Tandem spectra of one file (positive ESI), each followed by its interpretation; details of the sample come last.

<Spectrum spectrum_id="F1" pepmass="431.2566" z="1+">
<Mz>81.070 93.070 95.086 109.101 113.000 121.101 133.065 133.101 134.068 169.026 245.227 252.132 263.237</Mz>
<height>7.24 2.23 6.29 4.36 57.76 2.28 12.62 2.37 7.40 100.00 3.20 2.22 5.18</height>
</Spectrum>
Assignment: Composition C22H40O6P+; not identified further. Another ion of the same compound would help confirm this. (p = 0.96). Elutes at 5.2 min.
Assigned peaks: 263.237: C18H31O+ | 169.026: C4H10O5P+ | 133.065: C9H9O+ | 113.000: CH6O4P+ | 109.101: C8H13+ | 95.086: C7H11+ | 81.070: C6H9+

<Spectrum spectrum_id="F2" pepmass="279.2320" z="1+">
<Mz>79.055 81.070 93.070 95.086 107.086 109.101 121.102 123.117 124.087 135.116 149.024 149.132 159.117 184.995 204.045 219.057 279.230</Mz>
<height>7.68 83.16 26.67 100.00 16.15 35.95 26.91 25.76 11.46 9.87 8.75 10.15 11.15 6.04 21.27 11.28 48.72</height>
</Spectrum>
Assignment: Composition C18H31O2+; not identified further. Likely class: Fatty Acyls. (p = 1.00). Elutes at 5.2 min.
Assigned peaks: 279.230: C18H31O2+ precursor | 149.132: C11H17+ | 135.116: C10H15+ | 123.117: C9H15+ | 121.102: C9H13+ | 109.101: C8H13+ | 107.086: C8H11+ | 95.086: C7H11+ | 93.070: C7H9+ | 81.070: C6H9+ | 79.055: C6H7+

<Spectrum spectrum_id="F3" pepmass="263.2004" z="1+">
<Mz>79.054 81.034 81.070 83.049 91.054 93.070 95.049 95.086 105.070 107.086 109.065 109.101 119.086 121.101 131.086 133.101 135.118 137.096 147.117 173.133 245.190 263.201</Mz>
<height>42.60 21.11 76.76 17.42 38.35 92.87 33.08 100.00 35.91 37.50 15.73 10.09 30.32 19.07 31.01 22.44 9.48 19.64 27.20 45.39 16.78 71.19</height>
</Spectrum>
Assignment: Composition C17H27O2+; not identified further. (p = 1.00). Elutes at 5.2 min.
Assigned peaks: 263.201: C17H27O2+ precursor | 245.190: C17H25O+ (loss of H2O) | 173.133: C13H17+ (loss of C4H10O2) | 147.117: C11H15+ | 137.096: C9H13O+ | 135.118: C10H15+ | 133.101: C10H13+ | 131.086: C10H11+ | 121.101: C9H13+ | 119.086: C9H11+ | 109.101: C8H13+ | 109.065: C7H9O+ | 107.086: C8H11+ | 105.070: C8H9+ | 95.086: C7H11+ | 95.049: C6H7O+ | 93.070: C7H9+ | 91.054: C7H7+ | 83.049: C5H7O+ | 81.070: C6H9+ | 81.034: C5H5O+ | 79.054: C6H7+

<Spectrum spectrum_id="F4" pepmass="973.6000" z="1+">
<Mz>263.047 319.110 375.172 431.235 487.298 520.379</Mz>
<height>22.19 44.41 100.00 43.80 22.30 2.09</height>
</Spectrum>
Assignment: No confident match or formula. Elutes at 5.6 min.

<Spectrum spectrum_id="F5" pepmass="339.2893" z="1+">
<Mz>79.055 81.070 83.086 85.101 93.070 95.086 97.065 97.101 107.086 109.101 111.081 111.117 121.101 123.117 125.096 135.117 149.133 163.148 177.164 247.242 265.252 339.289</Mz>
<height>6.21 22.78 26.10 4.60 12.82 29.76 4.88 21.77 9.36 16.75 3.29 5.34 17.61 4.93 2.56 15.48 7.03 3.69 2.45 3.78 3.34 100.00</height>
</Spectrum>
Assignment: Composition C21H39O3+; not identified further. Likely class: Glycerolipids. (p = 1.00). Elutes at 5.4 min.
Assigned peaks: 339.289: C21H39O3+ precursor | 265.252: C18H33O+ (loss of C3H6O2) | 247.242: C18H31+ (loss of C3H8O3) | 177.164: C13H21+ | 163.148: C12H19+ | 149.133: C11H17+ | 135.117: C10H15+ | 125.096: C8H13O+ | 123.117: C9H15+ | 121.101: C9H13+ | 111.117: C8H15+ | 111.081: C7H11O+ | 109.101: C8H13+ | 107.086: C8H11+ | 97.101: C7H13+ | 97.065: C6H9O+ | 95.086: C7H11+ | 93.070: C7H9+ | 85.101: C6H13+ | 83.086: C6H11+ | 81.070: C6H9+ | 79.055: C6H7+

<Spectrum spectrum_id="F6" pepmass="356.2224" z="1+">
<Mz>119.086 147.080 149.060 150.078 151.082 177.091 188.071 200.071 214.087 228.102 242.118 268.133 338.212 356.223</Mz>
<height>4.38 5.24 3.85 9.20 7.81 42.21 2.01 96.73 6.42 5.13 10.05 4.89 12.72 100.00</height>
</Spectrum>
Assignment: Composition C22H30NO3+; not identified further. Likely class: Pyridines and derivatives. (p = 1.00). Elutes at 5.3 min.
Assigned peaks: 356.223: C22H30NO3+ precursor | 338.212: C22H28NO2+ (loss of H2O) | 268.133: C17H18NO2+ (loss of C5H12O) | 242.118: C15H16NO2+ | 228.102: C14H14NO2+ | 214.087: C13H12NO2+ | 200.071: C12H10NO2+ | 177.091: C11H13O2+ | 147.080: C10H11O+ | 119.086: C9H11+

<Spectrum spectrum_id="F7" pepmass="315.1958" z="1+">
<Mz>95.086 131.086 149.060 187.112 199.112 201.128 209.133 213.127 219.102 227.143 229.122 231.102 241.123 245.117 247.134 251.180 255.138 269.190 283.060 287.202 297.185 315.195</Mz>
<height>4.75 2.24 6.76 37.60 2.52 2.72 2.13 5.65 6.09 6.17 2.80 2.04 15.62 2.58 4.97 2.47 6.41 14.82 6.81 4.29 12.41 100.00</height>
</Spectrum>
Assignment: Composition C20H27O3+; not identified further. (p = 1.00). Elutes at 5.1 min.
Assigned peaks: 315.195: C20H27O3+ precursor | 297.185: C20H25O2+ (loss of H2O) | 287.202: C19H27O2+ (loss of CO) | 269.190: C19H25O+ (loss of CH2O2) | 255.138: C17H19O2+ (loss of C3H8O) | 251.180: C19H23+ (loss of CH2O2 + H2O) | 245.117: C15H17O3+ (loss of C5H10) | 241.123: C16H17O2+ (loss of C4H10O) | 231.102: C14H15O3+ (loss of C6H12) | 229.122: C15H17O2+ (loss of C5H10O) | 227.143: C16H19O+ (loss of C4H8O2) | 219.102: C13H15O3+ (loss of C7H12) | 213.127: C15H17O+ | 209.133: C16H17+ | 201.128: C14H17O+ | 199.112: C14H15O+ | 187.112: C13H15O+ | 149.060: C9H9O2+ | 131.086: C10H11+ | 95.086: C7H11+

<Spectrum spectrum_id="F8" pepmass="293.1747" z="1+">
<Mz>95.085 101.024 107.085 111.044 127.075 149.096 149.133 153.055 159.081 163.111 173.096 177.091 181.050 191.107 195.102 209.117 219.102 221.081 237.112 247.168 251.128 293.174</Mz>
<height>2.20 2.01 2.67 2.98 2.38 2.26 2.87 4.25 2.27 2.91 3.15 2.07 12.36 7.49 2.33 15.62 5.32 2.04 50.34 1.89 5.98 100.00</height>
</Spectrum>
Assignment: Composition C17H25O4+; not identified further. (p = 0.99). Elutes at 5.3 min.
Assigned peaks: 293.174: C17H25O4+ precursor | 251.128: C14H19O4+ (loss of C3H6) | 237.112: C13H17O4+ (loss of C4H8) | 221.081: C12H13O4+ (loss of C5H12) | 219.102: C13H15O3+ (loss of C4H10O) | 209.117: C12H17O3+ (loss of C5H8O) | 195.102: C11H15O3+ (loss of C6H10O) | 191.107: C12H15O2+ | 181.050: C9H9O4+ | 177.091: C11H13O2+ | 173.096: C12H13O+ | 163.111: C11H15O+ | 159.081: C11H11O+ | 153.055: C8H9O3+ | 149.133: C11H17+ | 149.096: C10H13O+ | 127.075: C7H11O2+ | 111.044: C6H7O2+ | 107.085: C8H11+ | 95.085: C7H11+

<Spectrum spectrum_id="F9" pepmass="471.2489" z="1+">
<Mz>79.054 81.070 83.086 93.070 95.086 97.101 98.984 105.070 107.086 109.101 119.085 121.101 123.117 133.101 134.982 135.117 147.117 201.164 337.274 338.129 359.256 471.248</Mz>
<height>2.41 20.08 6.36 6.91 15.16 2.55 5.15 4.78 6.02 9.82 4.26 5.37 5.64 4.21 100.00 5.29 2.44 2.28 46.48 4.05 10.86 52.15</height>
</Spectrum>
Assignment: Ion C22H41NaO7P+, likely [M+Na]+ of C22H41O7P; structure open. Likely class: Glycerophospholipids. (p = 0.93). Elutes at 5.2 min.
Assigned peaks: 471.248: C22H41NaO7P+ precursor | 359.256: C21H36NaO3+ | 337.274: C21H37O3+ | 135.117: C10H15+ | 134.982: CH5NaO4P+ | 133.101: C10H13+ | 123.117: C9H15+ | 121.101: C9H13+ | 119.085: C9H11+ | 109.101: C8H13+ | 107.086: C8H11+ | 105.070: C8H9+ | 95.086: C7H11+ | 93.070: C7H9+ | 83.086: C6H11+ | 81.070: C6H9+
Candidates for C22H41O7P [M+Na]+, with the chance of each: CCCCCC=CCC=CCCCCCCCC(=O)OCC(O)COP(=O)(O)OC: 0.43 | CCCCCC=CCC=CCCCCCCCC(=O)OC(CO)COP(=O)(O)OC (in silico): 0.06 | other: 0.51

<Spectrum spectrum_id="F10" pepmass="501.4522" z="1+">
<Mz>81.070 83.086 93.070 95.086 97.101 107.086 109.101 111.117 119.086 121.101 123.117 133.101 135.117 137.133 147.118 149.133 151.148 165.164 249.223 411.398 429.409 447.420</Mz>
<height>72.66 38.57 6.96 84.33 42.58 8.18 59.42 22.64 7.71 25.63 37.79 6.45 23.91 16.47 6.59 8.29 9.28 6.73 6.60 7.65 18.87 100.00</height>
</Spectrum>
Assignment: Ion C30H61O5+, likely [M+H]+ of C30H60O5; structure open. (p = 0.98). Elutes at 5.6 min.
Assigned peaks: 447.420: C30H55O2+ (loss of 3 H2O) | 429.409: C30H53O+ (loss of H8O4) | 411.398: C30H51+ (loss of H10O5) | 165.164: C12H21+ | 151.148: C11H19+ | 149.133: C11H17+ | 147.118: C11H15+ | 137.133: C10H17+ | 135.117: C10H15+ | 133.101: C10H13+ | 123.117: C9H15+ | 121.101: C9H13+ | 119.086: C9H11+ | 111.117: C8H15+ | 109.101: C8H13+ | 107.086: C8H11+ | 97.101: C7H13+ | 95.086: C7H11+ | 93.070: C7H9+ | 83.086: C6H11+ | 81.070: C6H9+
Candidates for C30H60O5 [M+H]+, with the chance of each: 15,28,30-trihydroxytriacontanoic acid, O=C(O)CCCCCCCCCCCCCC(O)CCCCCCCCCCCCC(O)CCO: 0.06 | 2-[2,2,3,3-tetrakis(2-hydroxyethyl)cycloicosyl]ethanol, OCCC1CCCCCCCCCCCCCCCCCC(CCO)(CCO)C1(CCO)CCO: 0.04 | other: 0.90

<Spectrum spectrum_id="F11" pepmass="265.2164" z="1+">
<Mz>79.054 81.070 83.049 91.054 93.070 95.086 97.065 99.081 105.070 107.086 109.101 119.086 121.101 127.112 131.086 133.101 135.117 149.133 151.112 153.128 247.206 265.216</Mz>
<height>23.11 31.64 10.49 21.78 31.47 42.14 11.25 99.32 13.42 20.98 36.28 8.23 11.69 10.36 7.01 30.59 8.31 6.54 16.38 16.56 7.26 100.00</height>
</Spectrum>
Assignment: Composition C17H29O2+; not identified further. (p = 1.00). Elutes at 5.4 min.
Assigned peaks: 265.216: C17H29O2+ precursor | 247.206: C17H27O+ (loss of H2O) | 153.128: C10H17O+ | 151.112: C10H15O+ | 149.133: C11H17+ | 135.117: C10H15+ | 133.101: C10H13+ | 131.086: C10H11+ | 127.112: C8H15O+ | 121.101: C9H13+ | 119.086: C9H11+ | 109.101: C8H13+ | 107.086: C8H11+ | 105.070: C8H9+ | 99.081: C6H11O+ | 97.065: C6H9O+ | 95.086: C7H11+ | 93.070: C7H9+ | 91.054: C7H7+ | 83.049: C5H7O+ | 81.070: C6H9+ | 79.054: C6H7+

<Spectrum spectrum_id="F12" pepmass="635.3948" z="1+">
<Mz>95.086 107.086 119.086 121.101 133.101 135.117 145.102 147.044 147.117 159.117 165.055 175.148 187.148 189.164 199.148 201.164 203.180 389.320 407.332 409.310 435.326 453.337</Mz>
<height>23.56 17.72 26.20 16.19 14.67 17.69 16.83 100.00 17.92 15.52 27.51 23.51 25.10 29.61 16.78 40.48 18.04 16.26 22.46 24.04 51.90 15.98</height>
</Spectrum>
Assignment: Ion C39H55O7+, likely [M+H]+ of C39H54O7; structure open. (p = 0.99). Elutes at 5.2 min.
Assigned peaks: 453.337: C30H45O3+ | 435.326: C30H43O2+ | 409.310: C28H41O2+ | 407.332: C29H43O+ | 389.320: C29H41+ | 203.180: C15H23+ | 201.164: C15H21+ | 199.148: C15H19+ | 189.164: C14H21+ | 187.148: C14H19+ | 175.148: C13H19+ | 165.055: C9H9O3+ | 159.117: C12H15+ | 147.117: C11H15+ | 147.044: C9H7O2+ | 145.102: C11H13+ | 135.117: C10H15+ | 133.101: C10H13+ | 121.101: C9H13+ | 119.086: C9H11+ | 107.086: C8H11+ | 95.086: C7H11+

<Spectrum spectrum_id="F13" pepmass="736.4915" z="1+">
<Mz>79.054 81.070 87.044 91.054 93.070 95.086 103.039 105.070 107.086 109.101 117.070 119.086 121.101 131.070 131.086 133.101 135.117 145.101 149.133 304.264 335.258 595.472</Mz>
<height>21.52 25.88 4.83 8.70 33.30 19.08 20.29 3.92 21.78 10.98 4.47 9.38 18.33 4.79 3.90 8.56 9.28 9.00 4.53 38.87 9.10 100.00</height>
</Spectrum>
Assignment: phosphatidylethanolamine; PE 36:6; C41H70NO8P; [M+H]+. Only the total of carbons and double bonds is known. Elutes at 5.3 min.
Assigned peaks: 595.472: C39H63O4+ | 335.258: C21H35O3+ | 304.264: C20H34NO+ | 149.133: C11H17+ | 145.101: C11H13+ | 135.117: C10H15+ | 133.101: C10H13+ | 131.070: C6H11O3+ | 121.101: C9H13+ | 119.086: C9H11+ | 117.070: C9H9+ | 109.101: C8H13+ | 107.086: C8H11+ | 103.039: C4H7O3+ | 95.086: C7H11+ | 93.070: C7H9+ | 91.054: C7H7+ | 87.044: C4H7O2+ | 81.070: C6H9+ | 79.054: C6H7+

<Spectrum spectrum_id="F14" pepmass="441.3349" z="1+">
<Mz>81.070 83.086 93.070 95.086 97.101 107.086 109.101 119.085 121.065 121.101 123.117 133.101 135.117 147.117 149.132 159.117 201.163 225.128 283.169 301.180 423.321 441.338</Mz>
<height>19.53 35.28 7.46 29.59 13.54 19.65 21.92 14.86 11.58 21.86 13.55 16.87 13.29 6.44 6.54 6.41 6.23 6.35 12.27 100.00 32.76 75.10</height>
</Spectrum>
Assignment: Composition C29H45O3+; not identified further. Likely class: Steroids and steroid derivatives. (p = 1.00). Elutes at 5.6 min.
Assigned peaks: 441.338: C29H45O3+ precursor | 301.180: C19H25O3+ | 283.169: C19H23O2+ | 225.128: C16H17O+ | 159.117: C12H15+ | 149.132: C11H17+ | 147.117: C11H15+ | 135.117: C10H15+ | 133.101: C10H13+ | 123.117: C9H15+ | 121.101: C9H13+ | 121.065: C8H9O+ | 119.085: C9H11+ | 109.101: C8H13+ | 107.086: C8H11+ | 97.101: C7H13+ | 95.086: C7H11+ | 93.070: C7H9+ | 83.086: C6H11+ | 81.070: C6H9+

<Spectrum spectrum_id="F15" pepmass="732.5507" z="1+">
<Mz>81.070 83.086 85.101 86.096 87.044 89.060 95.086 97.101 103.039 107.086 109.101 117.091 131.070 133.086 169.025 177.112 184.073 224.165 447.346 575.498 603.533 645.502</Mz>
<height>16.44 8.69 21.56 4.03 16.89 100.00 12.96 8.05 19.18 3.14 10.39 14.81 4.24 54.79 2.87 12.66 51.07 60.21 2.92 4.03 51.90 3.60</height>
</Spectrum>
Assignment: Fragments are those of a phosphatidylcholine. Mass fits PC 32:1, C40H78NO8P, as [M+H]+. Elutes at 5.4 min.
Assigned peaks: 603.533: C39H71O4+ | 224.165: C13H22NO2+ | 184.073: C5H15NO4P+ | 131.070: C6H11O3+ | 117.091: C6H13O2+ | 109.101: C8H13+ | 103.039: C4H7O3+ | 97.101: C7H13+ | 95.086: C7H11+ | 87.044: C4H7O2+ | 86.096: C5H12N+ | 85.101: C6H13+ | 83.086: C6H11+ | 81.070: C6H9+

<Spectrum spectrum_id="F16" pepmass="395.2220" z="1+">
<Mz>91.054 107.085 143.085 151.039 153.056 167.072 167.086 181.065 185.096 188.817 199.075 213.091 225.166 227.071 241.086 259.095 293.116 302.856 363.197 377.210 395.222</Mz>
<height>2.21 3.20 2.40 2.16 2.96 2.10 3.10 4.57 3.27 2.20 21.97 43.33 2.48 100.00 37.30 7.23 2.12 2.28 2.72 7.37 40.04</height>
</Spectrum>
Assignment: Composition C25H31O4+; not identified further. (p = 0.99). Elutes at 5.2 min.
Assigned peaks: 395.222: C25H31O4+ precursor | 377.210: C25H29O3+ (loss of H2O) | 259.095: C15H15O4+ | 241.086: C15H13O3+ | 227.071: C14H11O3+ | 213.091: C14H13O2+ | 199.075: C13H11O2+ | 181.065: C13H9O+

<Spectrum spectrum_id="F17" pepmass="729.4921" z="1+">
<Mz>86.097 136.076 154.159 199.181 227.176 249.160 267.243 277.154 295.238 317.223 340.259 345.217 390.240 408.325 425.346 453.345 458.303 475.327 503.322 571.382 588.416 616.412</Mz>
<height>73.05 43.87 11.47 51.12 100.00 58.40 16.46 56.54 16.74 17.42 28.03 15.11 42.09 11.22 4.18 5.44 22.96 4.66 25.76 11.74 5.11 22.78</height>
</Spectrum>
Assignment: Ion C39H65N6O7+, likely [M+H]+ of C39H64N6O7; structure open. Likely class: Carboxylic acids and derivatives. (p = 0.98). Elutes at 5.1 min.
Assigned peaks: 616.412: C38H54N3O4+ | 588.416: C37H54N3O3+ | 571.382: C27H51N6O7+ | 475.327: C26H43N4O4+ | 453.345: C24H45N4O4+ | 425.346: C18H45N6O5+ | 390.240: C21H32N3O4+ | 345.217: C20H29N2O3+ | 340.259: C18H34N3O3+ | 317.223: C19H29N2O2+ | 295.238: C17H31N2O2+ | 277.154: C15H21N2O3+ | 267.243: C16H31N2O+ | 249.160: C14H21N2O2+ | 227.176: C12H23N2O2+ | 199.181: C11H23N2O+ | 154.159: C10H20N+ | 136.076: C8H10NO+ | 86.097: C5H12N+

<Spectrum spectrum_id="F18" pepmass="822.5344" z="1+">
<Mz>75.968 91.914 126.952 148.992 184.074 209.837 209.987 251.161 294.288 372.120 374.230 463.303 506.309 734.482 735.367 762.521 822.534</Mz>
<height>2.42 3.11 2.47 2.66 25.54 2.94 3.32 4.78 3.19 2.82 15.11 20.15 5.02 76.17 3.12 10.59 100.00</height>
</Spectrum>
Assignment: Unknown. Elutes at 5.4 min.

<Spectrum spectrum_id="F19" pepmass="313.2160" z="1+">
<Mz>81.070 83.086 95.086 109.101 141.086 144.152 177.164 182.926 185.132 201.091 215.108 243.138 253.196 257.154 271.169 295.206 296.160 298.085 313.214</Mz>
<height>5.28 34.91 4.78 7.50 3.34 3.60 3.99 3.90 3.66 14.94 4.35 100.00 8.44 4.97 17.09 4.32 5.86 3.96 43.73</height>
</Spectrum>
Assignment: Composition C21H29O2+; not identified further. (p = 0.98). Elutes at 5.5 min.
Assigned peaks: 313.214: C21H29O2+ precursor | 295.206: C21H27O+ (loss of H2O) | 271.169: C18H23O2+ (loss of C3H6) | 257.154: C17H21O2+ (loss of C4H8) | 253.196: C19H25+ (loss of C2H4O2) | 243.138: C16H19O2+ (loss of C5H10) | 215.108: C14H15O2+ (loss of C7H14) | 201.091: C13H13O2+ | 109.101: C8H13+ | 95.086: C7H11+ | 83.086: C6H11+ | 81.070: C6H9+

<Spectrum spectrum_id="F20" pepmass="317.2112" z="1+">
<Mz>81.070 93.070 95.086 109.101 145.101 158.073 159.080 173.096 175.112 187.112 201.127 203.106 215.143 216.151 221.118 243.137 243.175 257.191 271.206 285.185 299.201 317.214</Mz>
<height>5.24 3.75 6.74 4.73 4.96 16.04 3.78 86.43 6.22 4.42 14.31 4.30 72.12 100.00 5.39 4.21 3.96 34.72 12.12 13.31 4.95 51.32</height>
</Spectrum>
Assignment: Not annotated. Elutes at 5.5 min.

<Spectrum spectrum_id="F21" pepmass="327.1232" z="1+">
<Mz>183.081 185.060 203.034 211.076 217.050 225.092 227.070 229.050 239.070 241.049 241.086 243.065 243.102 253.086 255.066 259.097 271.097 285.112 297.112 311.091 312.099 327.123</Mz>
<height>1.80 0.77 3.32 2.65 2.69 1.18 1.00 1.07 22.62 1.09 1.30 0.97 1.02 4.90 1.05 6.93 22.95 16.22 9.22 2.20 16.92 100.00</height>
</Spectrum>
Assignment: Composition C19H19O5+; not identified further. (p = 0.99). Elutes at 5.4 min.
Assigned peaks: 327.123: C19H19O5+ precursor | 312.099: C18H16O5+• | 311.091: C18H15O5+ (loss of CH4) | 297.112: C18H17O4+ (loss of CH2O) | 285.112: C17H17O4+ (loss of C2H2O) | 271.097: C16H15O4+ (loss of C3H4O) | 259.097: C15H15O4+ (loss of C4H4O) | 255.066: C15H11O4+ (loss of C4H8O) | 253.086: C16H13O3+ (loss of C3H6O2) | 243.102: C15H15O3+ (loss of C4H4O2) | 243.065: C14H11O4+ (loss of C5H8O) | 241.086: C15H13O3+ (loss of C4H6O2) | 241.049: C14H9O4+ (loss of C5H10O) | 239.070: C15H11O3+ (loss of C4H8O2) | 229.050: C13H9O4+ (loss of C6H10O) | 227.070: C14H11O3+ | 225.092: C15H13O2+ | 217.050: C12H9O4+ | 211.076: C14H11O2+ | 203.034: C11H7O4+ | 183.081: C13H11O+

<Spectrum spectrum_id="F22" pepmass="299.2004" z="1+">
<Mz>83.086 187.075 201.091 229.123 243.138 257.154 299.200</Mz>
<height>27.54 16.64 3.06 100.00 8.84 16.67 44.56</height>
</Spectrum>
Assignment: Composition C20H27O2+; not identified further. (p = 1.00). Elutes at 5.1 min.
Assigned peaks: 299.200: C20H27O2+ precursor | 257.154: C17H21O2+ (loss of C3H6) | 243.138: C16H19O2+ (loss of C4H8) | 229.123: C15H17O2+ (loss of C5H10) | 187.075: C12H11O2+ | 83.086: C6H11+

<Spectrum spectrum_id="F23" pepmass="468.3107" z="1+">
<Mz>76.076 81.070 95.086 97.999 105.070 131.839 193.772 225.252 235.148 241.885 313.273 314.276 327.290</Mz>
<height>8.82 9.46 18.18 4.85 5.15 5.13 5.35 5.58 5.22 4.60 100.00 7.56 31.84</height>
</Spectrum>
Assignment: LPE 17:0, C22H46NO7P, [M+H]+; lysophosphatidylethanolamine by its class-specific fragments. Branching and the place of the chain on the backbone are not determined. Elutes at 5.1 min.
Assigned peaks: 327.290: C20H39O3+ | 313.273: C19H37O3+ | 235.148: C18H19+ | 105.070: C8H9+ | 95.086: C7H11+ | 81.070: C6H9+ | 76.076: C3H10NO+

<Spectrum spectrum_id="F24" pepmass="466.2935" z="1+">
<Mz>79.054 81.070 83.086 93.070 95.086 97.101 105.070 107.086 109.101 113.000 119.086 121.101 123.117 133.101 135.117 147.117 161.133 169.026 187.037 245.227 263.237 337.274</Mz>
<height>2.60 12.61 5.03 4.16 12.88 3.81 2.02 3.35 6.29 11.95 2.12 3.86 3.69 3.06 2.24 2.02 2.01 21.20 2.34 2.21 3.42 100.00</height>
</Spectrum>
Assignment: Composition C22H45NO7P+; not identified further. Likely class: Glycerophospholipids. (p = 1.00). Elutes at 5.2 min.
Assigned peaks: 337.274: C21H37O3+ | 169.026: C4H10O5P+ | 113.000: CH6O4P+ | 109.101: C8H13+ | 95.086: C7H11+ | 93.070: C7H9+ | 83.086: C6H11+ | 81.070: C6H9+

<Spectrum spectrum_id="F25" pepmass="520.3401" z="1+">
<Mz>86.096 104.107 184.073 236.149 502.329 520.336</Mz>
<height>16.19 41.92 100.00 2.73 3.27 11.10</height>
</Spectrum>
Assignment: Level 3: LPC 18:2 | C26H50NO7P | [M+H]+. Double-bond position and branching are not determined. Elutes at 5.1 min.
Assigned peaks: 520.336: C26H51NO7P+ precursor | 184.073: C5H15NO4P+ | 104.107: C5H14NO+ | 86.096: C5H12N+

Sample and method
Organism or sample type: Cucumis melo
Instrument: q-exactive
Study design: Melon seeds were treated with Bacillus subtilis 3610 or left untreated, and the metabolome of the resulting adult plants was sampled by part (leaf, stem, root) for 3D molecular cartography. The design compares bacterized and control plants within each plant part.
Material: root
Time: 45 days plant
Treatment: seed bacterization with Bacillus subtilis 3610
Dataset: Bacterized plants 2 - control and 3610
